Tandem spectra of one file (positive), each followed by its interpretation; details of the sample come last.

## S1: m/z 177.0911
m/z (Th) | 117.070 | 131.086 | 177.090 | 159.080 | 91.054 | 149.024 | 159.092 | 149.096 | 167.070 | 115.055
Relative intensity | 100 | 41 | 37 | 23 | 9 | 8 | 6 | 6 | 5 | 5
assignment | C9H9+ (C2H4O2 lost) | C10H11+ (CH2O2 lost) | C11H13O2+ precursor | C11H11O+ (H2O lost) | C7H7+ (C4H6O2 lost) | - | - | C10H13O+ (CO lost) | - | C9H7+ (C2H6O2 lost)
Interpretation: Ion formula C11H13O2+; adduct and structure open. Confidence 1.00. RT = 3.3 min

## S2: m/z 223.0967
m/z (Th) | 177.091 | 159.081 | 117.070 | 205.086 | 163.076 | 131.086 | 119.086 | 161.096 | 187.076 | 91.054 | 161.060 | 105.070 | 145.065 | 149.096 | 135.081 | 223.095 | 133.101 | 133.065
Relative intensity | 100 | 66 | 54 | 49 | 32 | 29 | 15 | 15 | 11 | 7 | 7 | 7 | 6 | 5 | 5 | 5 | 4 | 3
assignment | C11H13O2+ (CH2O2 lost) | C11H11O+ (CH2O2 + H2O lost) | C9H9+ (C3H6O4 lost) | C12H13O3+ (H2O lost) | C10H11O2+ (C2H4O2 lost) | C10H11+ (C2H4O4 lost) | C9H11+ (C3H4O4 lost) | C11H13O+ (CH2O3 lost) | C12H11O2+ (2 H2O lost) | C7H7+ (C5H8O4 lost) | C10H9O2+ (C2H6O2 lost) | C8H9+ (C4H6O4 lost) | C10H9O+ (C2H6O3 lost) | C10H13O+ (C2H2O3 lost) | C9H11O+ (C3H4O3 lost) | C12H15O4+ precursor | - | -
Interpretation: Ion formula C12H15O4+; adduct and structure open. Confidence 1.00. RT = 3.3 min

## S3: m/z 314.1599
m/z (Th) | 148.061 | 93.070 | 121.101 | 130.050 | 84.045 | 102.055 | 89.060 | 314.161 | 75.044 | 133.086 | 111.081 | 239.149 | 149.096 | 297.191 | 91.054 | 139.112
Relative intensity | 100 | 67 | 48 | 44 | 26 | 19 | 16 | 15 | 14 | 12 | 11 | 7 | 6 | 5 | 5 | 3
assignment | C5H10NO4+ (*NC(CCC(=O)O)C(=O)O) | C7H9+ | - | C5H8NO3+ (C10H16O3 lost) | C4H6NO+ | C4H8NO2+ | - | C15H24NO6+ precursor | C3H7O2+ | - | C7H11O+ | - | C10H13O+ (C5H11NO5 lost) | - | C7H7+ | C9H15O+ (C6H9NO5 lost)
Interpretation: Level 2: C15H23NO6 | [M+H]+ | CC(=CCNC(CCC(=O)O)C(=O)O)CCC=C(C)C(=O)O Isomers are not excluded. RT = 3.3 min

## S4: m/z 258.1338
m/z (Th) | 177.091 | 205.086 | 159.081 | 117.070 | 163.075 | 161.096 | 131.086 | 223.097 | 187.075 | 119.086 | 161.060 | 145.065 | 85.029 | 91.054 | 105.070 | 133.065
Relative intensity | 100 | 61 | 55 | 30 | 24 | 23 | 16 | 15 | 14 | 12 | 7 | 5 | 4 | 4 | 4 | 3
assignment | C11H13O2+ (CH7NO3 lost) | C12H13O3+ (2 H2O + NH3 lost) | C11H11O+ (CH9NO4 lost) | C9H9+ (C3H11NO5 lost) | C10H11O2+ (C2H9NO3 lost) | C11H13O+ (CH7NO4 lost) | C10H11+ (C2H9NO5 lost) | C12H15O4+ (H2O + NH3 lost) | C12H11O2+ (H9NO3 lost) | C9H11+ (C3H9NO5 lost) | C10H9O2+ (C2H11NO3 lost) | C10H9O+ (C2H11NO4 lost) | C4H5O2+ (C8H15NO3 lost) | C7H7+ (C5H13NO5 lost) | C8H9+ (C4H11NO5 lost) | -
Interpretation: Ion formula C12H20NO5+; adduct and structure open. Confidence 1.00. RT = 3.3 min

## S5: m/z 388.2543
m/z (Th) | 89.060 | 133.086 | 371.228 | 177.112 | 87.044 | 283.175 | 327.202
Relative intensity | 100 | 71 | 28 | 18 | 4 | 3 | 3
assignment | C4H9O2+ (*CCOCCO) | - | C16H35O9+ (NH3 lost) | C8H17O4+ (*CCOCCOCCOCCO) | C4H7O2+ | - | -
Interpretation: Octaethylene glycol, OCCOCCOCCOCCOCCOCCOCCOCCO; C16H34O9, [M+NH4]+. No standard was run. Class: Organooxygen compounds. Confidence 0.91. RT = 3.3 min.
Chance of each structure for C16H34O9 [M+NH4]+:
Octaethylene glycol, OCCOCCOCCOCCOCCOCCOCCOCCO: 0.91
none of these: 0.09

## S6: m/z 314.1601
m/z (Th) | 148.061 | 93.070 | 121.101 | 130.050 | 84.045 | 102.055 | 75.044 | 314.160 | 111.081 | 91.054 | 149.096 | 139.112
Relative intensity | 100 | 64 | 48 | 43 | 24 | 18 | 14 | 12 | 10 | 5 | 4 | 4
assignment | C5H10NO4+ (*NC(CCC(=O)O)C(=O)O) | C7H9+ | - | C5H8NO3+ (C10H16O3 lost) | C4H6NO+ | C4H8NO2+ | C3H7O2+ | C15H24NO6+ precursor | C7H11O+ | C7H7+ | C10H13O+ (C5H11NO5 lost) | C9H15O+ (C6H9NO5 lost)
Interpretation: Level 2: C15H23NO6 | [M+H]+ | CC(=CCNC(CCC(=O)O)C(=O)O)CCC=C(C)C(=O)O. RT = 3.4 min

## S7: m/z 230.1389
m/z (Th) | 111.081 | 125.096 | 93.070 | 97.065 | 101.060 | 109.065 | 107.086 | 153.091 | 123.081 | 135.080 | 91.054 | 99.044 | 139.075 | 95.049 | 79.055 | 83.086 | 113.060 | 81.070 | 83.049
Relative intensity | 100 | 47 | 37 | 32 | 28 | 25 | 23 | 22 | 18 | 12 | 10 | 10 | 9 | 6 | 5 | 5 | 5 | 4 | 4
assignment | C7H11O+ (C4H9NO3 lost) | C8H13O+ (C3H7NO3 lost) | C7H9+ (C4H11NO4 lost) | C6H9O+ (C5H11NO3 lost) | C5H9O2+ (C6H11NO2 lost) | C7H9O+ (C4H11NO3 lost) | C8H11+ (C3H9NO4 lost) | C9H13O2+ (C2H7NO2 lost) | - | C9H11O+ (C2H9NO3 lost) | C7H7+ (C4H13NO4 lost) | C5H7O2+ (C6H13NO2 lost) | C8H11O2+ (C3H9NO2 lost) | C6H7O+ (C5H13NO3 lost) | C6H7+ (C5H13NO4 lost) | C6H11+ (C5H9NO4 lost) | C6H9O2+ (C5H11NO2 lost) | C6H9+ (C5H11NO4 lost) | -
Interpretation: Ion C11H20NO4+, likely [M+NH4]+ of C11H16O4; structure open. Confidence 0.96. RT = 3.4 min

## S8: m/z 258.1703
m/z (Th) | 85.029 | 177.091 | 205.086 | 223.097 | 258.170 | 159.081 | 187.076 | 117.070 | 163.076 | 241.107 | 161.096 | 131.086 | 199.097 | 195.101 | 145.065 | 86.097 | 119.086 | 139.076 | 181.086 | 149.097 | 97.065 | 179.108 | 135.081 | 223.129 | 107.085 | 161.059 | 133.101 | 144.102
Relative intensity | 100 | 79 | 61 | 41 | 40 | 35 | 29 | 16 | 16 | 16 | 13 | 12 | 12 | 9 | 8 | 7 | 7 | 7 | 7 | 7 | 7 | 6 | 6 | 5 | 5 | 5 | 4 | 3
assignment | C4H5O2+ (C9H19NO2 lost) | C11H13O2+ (C2H11NO2 lost) | - | - | C13H24NO4+ precursor | C11H11O+ (C2H13NO3 lost) | - | C9H9+ (C4H15NO4 lost) | C10H11O2+ (C3H13NO2 lost) | - | C11H13O+ (C2H11NO3 lost) | C10H11+ (C3H13NO4 lost) | C10H15O4+ (C3H9N lost) | C11H15O3+ (C2H9NO lost) | C10H9O+ (C3H15NO3 lost) | C5H12N+ (C8H12O4 lost) | C9H11+ (C4H13NO4 lost) | C8H11O2+ (C5H13NO2 lost) | C10H13O3+ (C3H11NO lost) | C10H13O+ (C3H11NO3 lost) | C6H9O+ (C7H15NO3 lost) | C11H15O2+ (C2H9NO2 lost) | C9H11O+ (C4H13NO3 lost) | - | C8H11+ (C5H13NO4 lost) | - | - | -
Interpretation: CAR 6:1, C13H23NO4, [M+H]+; acylcarnitine by its class-specific fragments. The chain is known only by its carbons and double bonds. RT = 3.4 min

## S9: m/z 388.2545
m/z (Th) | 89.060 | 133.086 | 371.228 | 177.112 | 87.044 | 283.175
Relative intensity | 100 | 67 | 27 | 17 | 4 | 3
assignment | C4H9O2+ (*CCOCCO) | - | C16H35O9+ (NH3 lost) | C8H17O4+ (*CCOCCOCCOCCO) | C4H7O2+ | -
Interpretation: Octaethylene glycol, OCCOCCOCCOCCOCCOCCOCCOCCO; C16H34O9, [M+NH4]+. No standard was run. Class: Organooxygen compounds. Confidence 0.91. RT = 3.4 min.
Chance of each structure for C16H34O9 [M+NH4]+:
Octaethylene glycol, OCCOCCOCCOCCOCCOCCOCCOCCO: 0.91
none of these: 0.09

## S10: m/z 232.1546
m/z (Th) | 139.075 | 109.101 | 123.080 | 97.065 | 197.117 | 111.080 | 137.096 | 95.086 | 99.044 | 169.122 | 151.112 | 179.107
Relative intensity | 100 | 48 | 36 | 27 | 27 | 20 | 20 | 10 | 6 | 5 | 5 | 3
assignment | C8H11O2+ (C3H11NO2 lost) | C8H13+ (C3H9NO4 lost) | - | C6H9O+ (C5H13NO3 lost) | C11H17O3+ (H2O + NH3 lost) | C7H11O+ (C4H11NO3 lost) | - | C7H11+ (C4H11NO4 lost) | C5H7O2+ (C6H15NO2 lost) | C10H17O2+ (CH5NO2 lost) | C10H15O+ (CH7NO3 lost) | -
Interpretation: Ion formula C11H22NO4+; adduct and structure open. Confidence 1.00. RT = 3.5 min

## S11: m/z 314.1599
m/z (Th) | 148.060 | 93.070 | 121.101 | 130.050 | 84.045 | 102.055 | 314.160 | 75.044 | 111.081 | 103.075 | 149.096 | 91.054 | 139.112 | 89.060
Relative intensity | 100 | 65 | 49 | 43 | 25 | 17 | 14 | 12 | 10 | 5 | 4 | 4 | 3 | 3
assignment | C5H10NO4+ (*NC(CCC(=O)O)C(=O)O) | C7H9+ | - | C5H8NO3+ (C10H16O3 lost) | C4H6NO+ | C4H8NO2+ | C15H24NO6+ precursor | C3H7O2+ | C7H11O+ | - | C10H13O+ (C5H11NO5 lost) | C7H7+ | C9H15O+ (C6H9NO5 lost) | -
Interpretation: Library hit: CC(=CCNC(CCC(=O)O)C(=O)O)CCC=C(C)C(=O)O; C15H23NO6; [M+H]+. RT = 3.5 min

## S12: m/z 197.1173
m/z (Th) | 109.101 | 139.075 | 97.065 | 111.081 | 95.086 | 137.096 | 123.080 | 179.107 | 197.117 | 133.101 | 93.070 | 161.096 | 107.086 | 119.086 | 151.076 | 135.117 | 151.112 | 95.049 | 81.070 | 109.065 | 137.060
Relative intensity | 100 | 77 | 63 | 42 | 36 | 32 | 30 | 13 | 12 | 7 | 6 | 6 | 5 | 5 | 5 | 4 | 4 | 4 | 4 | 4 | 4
assignment | C8H13+ (C3H4O3 lost) | C8H11O2+ (C3H6O lost) | C6H9O+ (C5H8O2 lost) | C7H11O+ (C4H6O2 lost) | C7H11+ (C4H6O3 lost) | - | - | C11H15O2+ (H2O lost) | C11H17O3+ precursor | - | C7H9+ (C4H8O3 lost) | C11H13O+ (2 H2O lost) | C8H11+ (C3H6O3 lost) | C9H11+ (C2H6O3 lost) | C9H11O2+ (C2H6O lost) | C10H15+ (CH2O3 lost) | C10H15O+ (CH2O2 lost) | C6H7O+ (C5H10O2 lost) | C6H9+ (C5H8O3 lost) | - | -
Interpretation: Ion formula C11H17O3+; adduct and structure open. Confidence 0.99. RT = 3.5 min

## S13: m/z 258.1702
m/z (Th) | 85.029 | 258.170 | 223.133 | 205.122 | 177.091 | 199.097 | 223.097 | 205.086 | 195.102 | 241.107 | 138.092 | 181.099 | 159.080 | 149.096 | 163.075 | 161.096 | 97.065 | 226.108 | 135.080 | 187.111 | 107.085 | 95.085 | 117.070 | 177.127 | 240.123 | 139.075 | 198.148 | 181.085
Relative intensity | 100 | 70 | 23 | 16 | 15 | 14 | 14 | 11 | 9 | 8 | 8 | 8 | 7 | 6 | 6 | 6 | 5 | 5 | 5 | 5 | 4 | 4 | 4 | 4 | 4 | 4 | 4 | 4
assignment | C4H5O2+ (C9H19NO2 lost) | C13H24NO4+ precursor | C13H19O3+ (H2O + NH3 lost) | C13H17O2+ (2 H2O + NH3 lost) | C11H13O2+ (C2H11NO2 lost) | C10H15O4+ (C3H9N lost) | - | - | C11H15O3+ (C2H9NO lost) | - | C8H12NO+ (C5H12O3 lost) | - | C11H11O+ (C2H13NO3 lost) | C10H13O+ (C3H11NO3 lost) | C10H11O2+ (C3H13NO2 lost) | C11H13O+ (C2H11NO3 lost) | C6H9O+ (C7H15NO3 lost) | - | C9H11O+ (C4H13NO3 lost) | C13H15O+ (H9NO3 lost) | C8H11+ (C5H13NO4 lost) | - | - | - | - | - | - | -
Interpretation: Lipid: CAR 6:1 (C13H23NO4, [M+H]+). The chain is known only by its carbons and double bonds. RT = 3.5 min

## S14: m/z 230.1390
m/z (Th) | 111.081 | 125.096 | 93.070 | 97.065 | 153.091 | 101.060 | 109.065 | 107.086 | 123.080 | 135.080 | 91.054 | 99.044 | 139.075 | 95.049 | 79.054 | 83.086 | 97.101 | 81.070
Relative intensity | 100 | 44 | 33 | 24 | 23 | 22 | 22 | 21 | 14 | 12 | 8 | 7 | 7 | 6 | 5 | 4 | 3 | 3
assignment | C7H11O+ (C4H9NO3 lost) | C8H13O+ (C3H7NO3 lost) | C7H9+ (C4H11NO4 lost) | C6H9O+ (C5H11NO3 lost) | C9H13O2+ (C2H7NO2 lost) | C5H9O2+ (C6H11NO2 lost) | C7H9O+ (C4H11NO3 lost) | C8H11+ (C3H9NO4 lost) | - | C9H11O+ (C2H9NO3 lost) | C7H7+ (C4H13NO4 lost) | C5H7O2+ (C6H13NO2 lost) | C8H11O2+ (C3H9NO2 lost) | C6H7O+ (C5H13NO3 lost) | C6H7+ (C5H13NO4 lost) | - | - | -
Interpretation: Ion formula C11H20NO4+; adduct and structure open. Confidence 1.00. RT = 3.5 min

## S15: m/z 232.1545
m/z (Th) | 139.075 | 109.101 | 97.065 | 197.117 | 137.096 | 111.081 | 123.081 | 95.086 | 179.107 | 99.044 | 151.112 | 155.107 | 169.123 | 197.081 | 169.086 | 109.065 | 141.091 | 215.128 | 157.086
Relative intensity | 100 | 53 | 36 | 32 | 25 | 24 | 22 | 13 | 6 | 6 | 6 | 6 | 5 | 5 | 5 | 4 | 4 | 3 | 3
assignment | C8H11O2+ (C3H11NO2 lost) | C8H13+ (C3H9NO4 lost) | C6H9O+ (C5H13NO3 lost) | C11H17O3+ (H2O + NH3 lost) | - | C7H11O+ (C4H11NO3 lost) | - | C7H11+ (C4H11NO4 lost) | C11H15O2+ (2 H2O + NH3 lost) | C5H7O2+ (C6H15NO2 lost) | C10H15O+ (CH7NO3 lost) | C9H15O2+ (C2H7NO2 lost) | C10H17O2+ (CH5NO2 lost) | - | C9H13O3+ (C2H9NO lost) | C7H9O+ (C4H13NO3 lost) | C8H13O2+ (C3H9NO2 lost) | - | -
Interpretation: Ion formula C11H22NO4+; adduct and structure open. Confidence 1.00. RT = 3.6 min

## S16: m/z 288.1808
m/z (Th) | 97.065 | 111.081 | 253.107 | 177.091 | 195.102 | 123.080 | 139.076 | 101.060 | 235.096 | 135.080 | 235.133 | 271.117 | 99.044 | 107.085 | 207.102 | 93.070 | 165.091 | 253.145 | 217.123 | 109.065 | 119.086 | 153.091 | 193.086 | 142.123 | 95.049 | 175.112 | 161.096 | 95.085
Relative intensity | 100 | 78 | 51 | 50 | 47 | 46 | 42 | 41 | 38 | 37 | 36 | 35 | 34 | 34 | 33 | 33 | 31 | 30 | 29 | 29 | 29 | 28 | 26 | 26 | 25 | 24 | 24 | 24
assignment | C6H9O+ (C8H17NO4 lost) | C7H11O+ (C7H15NO4 lost) | - | C11H13O2+ (C3H13NO3 lost) | C11H15O3+ (C3H11NO2 lost) | - | C8H11O2+ (C6H15NO3 lost) | C5H9O2+ (C9H17NO3 lost) | - | C9H11O+ (C5H15NO4 lost) | C14H19O3+ (2 H2O + NH3 lost) | - | C5H7O2+ (C9H19NO3 lost) | C8H11+ (C6H15NO5 lost) | C12H15O3+ (C2H11NO2 lost) | C7H9+ (C7H17NO5 lost) | - | - | C14H17O2+ (H9NO3 lost) | C7H9O+ (C7H17NO4 lost) | C9H11+ (C5H15NO5 lost) | C9H13O2+ (C5H13NO3 lost) | C11H13O3+ (C3H13NO2 lost) | - | C6H7O+ (C8H19NO4 lost) | C12H15O+ (C2H11NO4 lost) | C11H13O+ (C3H13NO4 lost) | C7H11+ (C7H15NO5 lost)
Interpretation: Ion formula C14H26NO5+; adduct and structure open. Confidence 1.00. RT = 3.6 min

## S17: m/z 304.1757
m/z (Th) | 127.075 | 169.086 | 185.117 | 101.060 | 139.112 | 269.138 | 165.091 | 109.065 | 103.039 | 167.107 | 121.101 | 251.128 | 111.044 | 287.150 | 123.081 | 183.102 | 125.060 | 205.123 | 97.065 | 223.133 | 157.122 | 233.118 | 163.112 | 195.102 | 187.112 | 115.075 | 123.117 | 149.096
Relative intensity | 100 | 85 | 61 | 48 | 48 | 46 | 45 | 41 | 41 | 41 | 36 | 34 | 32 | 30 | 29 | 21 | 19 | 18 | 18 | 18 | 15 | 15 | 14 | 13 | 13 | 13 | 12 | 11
assignment | C7H11O2+ (C7H15NO4 lost) | C9H13O3+ (C5H13NO3 lost) | C10H17O3+ (C4H9NO3 lost) | C5H9O2+ | C9H15O+ (C5H11NO5 lost) | C14H21O5+ (H2O + NH3 lost) | C10H13O2+ (C4H13NO4 lost) | C7H9O+ (C7H17NO5 lost) | C4H7O3+ | C10H15O2+ (C4H11NO4 lost) | - | C14H19O4+ (2 H2O + NH3 lost) | C6H7O2+ (C8H19NO4 lost) | C14H23O6+ (NH3 lost) | - | C10H15O3+ (C4H11NO3 lost) | C7H9O2+ (C7H17NO4 lost) | C13H17O2+ (CH9NO4 lost) | C6H9O+ | C13H19O3+ (CH7NO3 lost) | C9H17O2+ (C5H9NO4 lost) | C14H17O3+ (H9NO3 lost) | C11H15O+ (C3H11NO5 lost) | C11H15O3+ (C3H11NO3 lost) | C13H15O+ (CH11NO5 lost) | C6H11O2+ (C8H15NO4 lost) | C9H15+ (C5H11NO6 lost) | C10H13O+ (C4H13NO5 lost)
Interpretation: Ion C14H26NO6+, likely [M+NH4]+ of C14H22O6; structure open. Confidence 0.98. RT = 3.6 min

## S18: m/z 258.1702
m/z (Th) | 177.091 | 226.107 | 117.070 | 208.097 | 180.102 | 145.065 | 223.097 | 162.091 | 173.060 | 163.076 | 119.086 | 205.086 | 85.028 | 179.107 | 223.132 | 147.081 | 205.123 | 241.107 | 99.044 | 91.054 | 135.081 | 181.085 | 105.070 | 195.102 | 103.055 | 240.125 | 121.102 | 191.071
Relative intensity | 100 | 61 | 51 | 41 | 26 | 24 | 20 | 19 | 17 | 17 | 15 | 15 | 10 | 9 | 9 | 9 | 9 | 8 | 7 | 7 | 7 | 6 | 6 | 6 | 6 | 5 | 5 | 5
assignment | C11H13O2+ (C2H11NO2 lost) | - | C9H9+ (C4H15NO4 lost) | - | C10H14NO2+ (C3H10O2 lost) | C10H9O+ (C3H15NO3 lost) | - | C10H12NO+ (C3H12O3 lost) | - | C10H11O2+ (C3H13NO2 lost) | C9H11+ (C4H13NO4 lost) | - | C4H5O2+ (C9H19NO2 lost) | C11H15O2+ (C2H9NO2 lost) | C13H19O3+ (H2O + NH3 lost) | C10H11O+ (C3H13NO3 lost) | C13H17O2+ (2 H2O + NH3 lost) | - | C5H7O2+ (C8H17NO2 lost) | C7H7+ (C6H17NO4 lost) | C9H11O+ (C4H13NO3 lost) | C10H13O3+ (C3H11NO lost) | C8H9+ (C5H15NO4 lost) | C11H15O3+ (C2H9NO lost) | C8H7+ (C5H17NO4 lost) | - | - | -
Interpretation: Ion formula C13H24NO4+; adduct and structure open. Confidence 0.96. RT = 3.7 min

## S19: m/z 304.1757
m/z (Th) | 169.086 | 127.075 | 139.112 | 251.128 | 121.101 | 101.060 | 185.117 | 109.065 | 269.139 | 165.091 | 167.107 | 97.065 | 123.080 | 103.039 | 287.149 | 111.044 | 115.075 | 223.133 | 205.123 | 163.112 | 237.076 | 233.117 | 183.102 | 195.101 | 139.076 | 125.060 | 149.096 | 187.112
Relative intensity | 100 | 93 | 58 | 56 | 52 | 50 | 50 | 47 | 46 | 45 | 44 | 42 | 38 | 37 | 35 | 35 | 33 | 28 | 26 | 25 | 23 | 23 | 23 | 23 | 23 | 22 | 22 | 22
assignment | C9H13O3+ (C5H13NO3 lost) | C7H11O2+ (C7H15NO4 lost) | C9H15O+ (C5H11NO5 lost) | C14H19O4+ (2 H2O + NH3 lost) | - | C5H9O2+ | C10H17O3+ (C4H9NO3 lost) | C7H9O+ (C7H17NO5 lost) | C14H21O5+ (H2O + NH3 lost) | C10H13O2+ (C4H13NO4 lost) | C10H15O2+ (C4H11NO4 lost) | C6H9O+ | - | C4H7O3+ | C14H23O6+ (NH3 lost) | C6H7O2+ (C8H19NO4 lost) | C6H11O2+ (C8H15NO4 lost) | C13H19O3+ (CH7NO3 lost) | C13H17O2+ (CH9NO4 lost) | C11H15O+ (C3H11NO5 lost) | - | C14H17O3+ (H9NO3 lost) | C10H15O3+ (C4H11NO3 lost) | C11H15O3+ (C3H11NO3 lost) | C8H11O2+ (C6H15NO4 lost) | C7H9O2+ (C7H17NO4 lost) | C10H13O+ (C4H13NO5 lost) | C13H15O+ (CH11NO5 lost)
Interpretation: Ion C14H26NO6+, likely [M+NH4]+ of C14H22O6; structure open. Confidence 0.96. RT = 3.7 min

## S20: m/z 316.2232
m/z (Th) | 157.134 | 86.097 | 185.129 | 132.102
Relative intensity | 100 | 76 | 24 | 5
assignment | C8H17N2O+ (C7H13NO3 lost) | C5H12N+ | C9H17N2O2+ (C6H13NO2 lost) | C6H14NO2+ (C9H16N2O2 lost)
Interpretation: Ion C15H30N3O4+, likely [M+H]+ of C15H29N3O4; structure open. Confidence 0.97. RT = 3.7 min.
Chance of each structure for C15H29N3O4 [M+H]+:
Leu-Ala-Leu, CC(C)CC(N)C(=O)NC(C)C(=O)NC(CC(C)C)C(=O)O: 0.13
none of these: 0.87

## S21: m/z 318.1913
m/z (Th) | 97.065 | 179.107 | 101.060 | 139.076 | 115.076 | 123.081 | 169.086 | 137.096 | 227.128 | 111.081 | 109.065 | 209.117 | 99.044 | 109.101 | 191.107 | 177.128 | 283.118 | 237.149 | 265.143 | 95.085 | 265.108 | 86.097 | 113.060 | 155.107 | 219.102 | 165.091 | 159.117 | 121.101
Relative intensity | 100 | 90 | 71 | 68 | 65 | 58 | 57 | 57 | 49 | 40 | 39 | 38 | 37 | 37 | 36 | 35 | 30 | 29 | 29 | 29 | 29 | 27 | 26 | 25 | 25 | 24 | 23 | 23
assignment | C6H9O+ | - | C5H9O2+ | C8H11O2+ (C7H17NO4 lost) | C6H11O2+ | - | C9H13O3+ (C6H15NO3 lost) | - | C12H19O4+ (C3H9NO2 lost) | C7H11O+ | C7H9O+ | C12H17O3+ (C3H11NO3 lost) | C5H7O2+ | C8H13+ | C12H15O2+ (C3H13NO4 lost) | C12H17O+ (C3H11NO5 lost) | - | C14H21O3+ (CH7NO3 lost) | C15H21O4+ (2 H2O + NH3 lost) | C7H11+ | - | - | C6H9O2+ | C9H15O2+ (C6H13NO4 lost) | C13H15O3+ (C2H13NO3 lost) | C10H13O2+ (C5H15NO4 lost) | C12H15+ (C3H13NO6 lost) | -
Interpretation: Ion formula C15H28NO6+; adduct and structure open. Confidence 0.94. RT = 3.7 min

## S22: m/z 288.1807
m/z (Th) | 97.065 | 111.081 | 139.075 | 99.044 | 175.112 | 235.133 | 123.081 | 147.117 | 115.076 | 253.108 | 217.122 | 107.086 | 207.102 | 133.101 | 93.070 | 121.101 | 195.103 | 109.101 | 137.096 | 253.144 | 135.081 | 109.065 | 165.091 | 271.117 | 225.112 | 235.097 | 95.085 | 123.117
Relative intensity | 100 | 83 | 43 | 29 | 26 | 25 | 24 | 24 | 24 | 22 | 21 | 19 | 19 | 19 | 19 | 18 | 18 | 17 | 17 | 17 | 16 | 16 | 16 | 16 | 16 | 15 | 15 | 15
assignment | C6H9O+ (C8H17NO4 lost) | C7H11O+ (C7H15NO4 lost) | C8H11O2+ (C6H15NO3 lost) | C5H7O2+ (C9H19NO3 lost) | C12H15O+ (C2H11NO4 lost) | C14H19O3+ (2 H2O + NH3 lost) | - | C11H15+ (C3H11NO5 lost) | C6H11O2+ (C8H15NO3 lost) | - | C14H17O2+ (H9NO3 lost) | C8H11+ (C6H15NO5 lost) | C12H15O3+ (C2H11NO2 lost) | - | C7H9+ (C7H17NO5 lost) | - | C11H15O3+ (C3H11NO2 lost) | C8H13+ (C6H13NO5 lost) | - | C14H21O4+ (H2O + NH3 lost) | C9H11O+ (C5H15NO4 lost) | C7H9O+ (C7H17NO4 lost) | - | - | C12H17O4+ (C2H9NO lost) | - | C7H11+ (C7H15NO5 lost) | C9H15+ (C5H11NO5 lost)
Interpretation: Ion C14H26NO5+, likely [M+NH4]+ of C14H22O5; structure open. Confidence 0.99. RT = 3.8 min

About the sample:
Organism or sample type: Pseudo-nitzschia cuspidata
Mass spectrometer: Q Exactive
Method: Q Exactive
Treatment: jasmonic acid
Title: 220420 PcuspJA EnvMetabOrbi
Repository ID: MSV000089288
